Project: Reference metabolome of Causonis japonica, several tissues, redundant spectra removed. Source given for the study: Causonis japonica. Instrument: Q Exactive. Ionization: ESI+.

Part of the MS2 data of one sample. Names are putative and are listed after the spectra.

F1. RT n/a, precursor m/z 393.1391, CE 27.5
- 216.0881 39
- 173.0809 24 C8H13O4+
- 127.0754 31 C7H11O2+
- 127.0391 100 C6H7O3+
- 109.0288 40 C6H5O2+
- 95.0496 28 C6H7O+
- 85.0290 36 C4H5O2+
- 81.0341 47 C5H5O+
- 69.0343 49 C4H5O+
- 67.0550 22 C5H7+
F2. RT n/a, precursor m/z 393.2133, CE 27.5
- 318.1801 5
- 219.1129 36 C12H15N2O2+
- 191.1179 35 C11H15N2O+
- 175.1078 34 C7H15N2O3+
- 127.0390 5 C6H7O3+
- 120.0810 100 C8H10N+
- 85.0291 5 C4H5O2+
- 72.0815 60 C4H10N+
- 69.0343 5 C4H5O+
- 55.0551 4 C4H7+
F3. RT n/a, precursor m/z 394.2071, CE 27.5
- 215.1278 100 C11H19O4+
- 197.1173 47 C11H17O3+
- 179.1064 21 C11H15O2+
- 169.1225 10 C10H17O2+
- 151.1118 30 C10H15O+
- 123.1170 47 C9H15+
- 109.0652 12 C7H9O+
- 107.0860 10 C8H11+
- 93.0705 10 C7H9+
- 81.0705 33 C6H9+
F4. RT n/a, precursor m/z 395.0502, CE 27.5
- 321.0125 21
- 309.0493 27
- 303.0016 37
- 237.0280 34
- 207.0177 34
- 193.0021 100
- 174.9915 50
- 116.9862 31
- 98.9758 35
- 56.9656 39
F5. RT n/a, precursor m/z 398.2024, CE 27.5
- 163.0604 22 C6H11O5+
- 145.0497 53 C6H9O4+
- 133.0497 30 C5H9O4+
- 127.0392 35 C6H7O3+
- 115.0394 31 C5H7O3+
- 97.0290 61 C5H5O2+
- 85.0291 100 C4H5O2+
- 73.0292 84 C3H5O2+
- 69.0707 43 C5H9+
- 69.0343 36 C4H5O+

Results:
F1 (393.1391): The ion is C16H25O11+.
F2 (393.2133): Likely formula C19H28N4O5 ([M+H]+, ion C19H29N4O5+). Likely class: Polypeptides. (p = 1.00)
F3 (394.2071): The ion is C17H32NO9+. (p = 1.00)
F4 (395.0502): Unassigned.
F5 (398.2024): The ion is C16H32NO10+. Likely class: Fatty Acyls.
